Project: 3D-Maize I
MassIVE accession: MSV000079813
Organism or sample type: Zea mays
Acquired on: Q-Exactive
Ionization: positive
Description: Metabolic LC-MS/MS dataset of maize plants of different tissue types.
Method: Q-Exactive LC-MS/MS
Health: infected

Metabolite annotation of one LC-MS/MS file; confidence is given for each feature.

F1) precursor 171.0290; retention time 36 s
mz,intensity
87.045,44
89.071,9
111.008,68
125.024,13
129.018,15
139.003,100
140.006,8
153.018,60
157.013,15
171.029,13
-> The ion is C7H7O5+.
Annotated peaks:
- 171.029 C7H7O5+ (precursor)
- 157.013 C6H5O5+ loss of CH2
- 153.018 C7H5O4+ loss of H2O
- 129.018 C5H5O4+ loss of C2H2O
- 125.024 C6H5O3+ loss of CH2O2
- 111.008 C5H3O3+ loss of C2H4O2
- 87.045 C4H7O2+ loss of C3O3

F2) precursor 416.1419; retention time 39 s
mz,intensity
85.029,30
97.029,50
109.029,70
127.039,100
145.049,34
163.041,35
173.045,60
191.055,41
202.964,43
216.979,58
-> The ion is C14H26NO13+. Class: Organooxygen compounds.
Annotated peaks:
- 191.055 C7H11O6+
- 173.045 C7H9O5+
- 145.049 C6H9O4+
- 127.039 C6H7O3+
- 109.029 C6H5O2+
- 97.029 C5H5O2+
- 85.029 C4H5O2+

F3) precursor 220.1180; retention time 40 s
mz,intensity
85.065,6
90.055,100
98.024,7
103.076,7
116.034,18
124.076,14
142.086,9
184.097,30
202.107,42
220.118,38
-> C9H17NO5, seen as [M+H]+. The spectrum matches pantothenic acid, CC(C)(CO)C(O)C(=O)NCCC(=O)O (MSI level 2). (Organic oxygen compounds > Organooxygen compounds).
Annotated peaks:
- 220.118 C9H18NO5+ (precursor)
- 202.107 C9H16NO4+ loss of H2O
- 184.097 C9H14NO3+ loss of 2 H2O
- 142.086 C7H12NO2+ loss of C2H6O3
- 124.076 C7H10NO+ loss of C2H8O4
- 116.034 C4H6NO3+
- 103.076 C5H11O2+
- 98.024 C4H4NO2+
- 90.055 C3H8NO2+
- 85.065 C5H9O+

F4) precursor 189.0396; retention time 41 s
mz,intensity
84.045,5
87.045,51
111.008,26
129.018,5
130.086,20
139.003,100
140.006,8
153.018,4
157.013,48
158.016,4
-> Ion C7H9O6+, likely [M+H]+ of C7H8O6; structure open.
Annotated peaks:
- 157.013 C6H5O5+ loss of CH4O
- 129.018 C5H5O4+ loss of C2H4O2
- 111.008 C5H3O3+ loss of C2H6O3
- 87.045 C4H7O2+
Structure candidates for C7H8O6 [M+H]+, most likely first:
- 0.26 2-(2-methoxy-2-oxoethylidene)butanedioic acid, COC(=O)C=C(CC(=O)O)C(=O)O
- 0.13 3-(methoxycarbonyl)pent-2-enedioic acid, COC(=O)C(=CC(=O)O)CC(=O)O
- 0.61 other

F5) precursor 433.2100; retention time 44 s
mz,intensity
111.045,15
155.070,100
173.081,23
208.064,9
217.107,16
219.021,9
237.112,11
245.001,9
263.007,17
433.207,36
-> Unassigned.

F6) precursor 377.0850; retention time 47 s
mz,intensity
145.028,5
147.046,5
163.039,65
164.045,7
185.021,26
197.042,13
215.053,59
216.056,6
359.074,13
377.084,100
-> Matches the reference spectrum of Chlorogenic Acid. Formula C16H18O9, ion [M+Na]+, structure O=C(C=Cc1ccc(O)c(O)c1)OC1CC(O)(C(=O)O)CC(O)C1O. Could also be Cryptochlorogenic acid (O=C(C=Cc1ccc(O)c(O)c1)OC1C(O)CC(O)(C(=O)O)CC1O). Belongs to Organooxygen compounds.
Annotated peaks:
- 377.084 C16H18NaO9+ (precursor)
- 359.074 C16H16NaO8+ loss of H2O
- 215.053 C7H12NaO6+
- 197.042 C7H10NaO5+
- 185.021 C9H6NaO3+
- 163.039 C9H7O3+

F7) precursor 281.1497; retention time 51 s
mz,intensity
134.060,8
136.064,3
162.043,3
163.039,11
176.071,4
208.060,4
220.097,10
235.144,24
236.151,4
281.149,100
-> Ion formula probably C14H21N2O4+.
Annotated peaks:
- 281.149 C14H21N2O4+ (precursor)
- 235.144 C13H19N2O2+ loss of CH2O2
- 220.097 C12H14NO3+ loss of C2H7NO
- 208.060 C10H10NO4+ loss of C4H11N
- 176.071 C10H10NO2+
- 163.039 C9H7O3+
- 162.043 C8H6N2O2+•
- 134.060 C8H8NO+

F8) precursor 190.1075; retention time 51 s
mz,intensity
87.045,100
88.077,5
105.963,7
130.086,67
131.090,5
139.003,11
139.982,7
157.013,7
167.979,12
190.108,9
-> The ion is C8H16NO4+. Class: Carboxylic acids and derivatives.
Annotated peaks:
- 190.108 C8H16NO4+ (precursor)
- 130.086 C6H12NO2+ loss of C2H4O2
- 87.045 C4H7O2+

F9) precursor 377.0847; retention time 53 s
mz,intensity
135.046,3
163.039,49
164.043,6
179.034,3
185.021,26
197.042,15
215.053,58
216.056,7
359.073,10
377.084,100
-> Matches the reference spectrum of Chlorogenic Acid. Formula C16H18O9, ion [M+Na]+, structure Oc1ccc(C=CC(=O)OC2CC(O)(C(=O)O)CC(O)C2O)cc1O. Could also be Cryptochlorogenic acid (O=C(C=Cc1ccc(O)c(O)c1)OC1C(O)CC(O)(C(=O)O)CC1O). (Organic oxygen compounds / Organooxygen compounds).
Annotated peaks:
- 377.084 C16H18NaO9+ (precursor)
- 359.073 C16H16NaO8+ loss of H2O
- 215.053 C7H12NaO6+
- 197.042 C7H10NaO5+
- 185.021 C9H6NaO3+
- 179.034 C9H7O4+
- 163.039 C9H7O3+

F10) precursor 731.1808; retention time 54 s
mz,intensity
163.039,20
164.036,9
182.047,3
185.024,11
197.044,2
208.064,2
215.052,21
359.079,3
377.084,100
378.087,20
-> The ion is C32H36NaO18+. Class: Organooxygen compounds.
Annotated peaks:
- 377.084 C16H18NaO9+
- 215.052 C7H12NaO6+
- 163.039 C9H7O3+

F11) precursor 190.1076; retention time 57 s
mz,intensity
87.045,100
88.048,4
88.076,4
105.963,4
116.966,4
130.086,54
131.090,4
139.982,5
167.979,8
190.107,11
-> The ion is C8H16NO4+. Class: Carboxylic acids and derivatives.
Annotated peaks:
- 190.107 C8H16NO4+ (precursor)
- 130.086 C6H12NO2+ loss of C2H4O2
- 87.045 C4H7O2+

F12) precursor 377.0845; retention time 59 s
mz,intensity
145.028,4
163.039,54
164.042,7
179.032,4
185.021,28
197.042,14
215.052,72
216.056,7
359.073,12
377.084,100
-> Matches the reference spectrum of Chlorogenic Acid. Formula C16H18O9, ion [M+Na]+, structure C(=O)(C=Cc1ccc(O)c(O)c1)OC1CC(O)(C(=O)O)CC(O)C1O. Alternative with the same formula: Cryptochlorogenic acid (O=C(C=Cc1ccc(O)c(O)c1)OC1C(O)CC(O)(C(=O)O)CC1O). (Organic oxygen compounds / Organooxygen compounds).
Annotated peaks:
- 377.084 C16H18NaO9+ (precursor)
- 359.073 C16H16NaO8+ loss of H2O
- 215.052 C7H12NaO6+
- 197.042 C7H10NaO5+
- 185.021 C9H6NaO3+
- 179.032 C7H8NaO4+
- 163.039 C9H7O3+
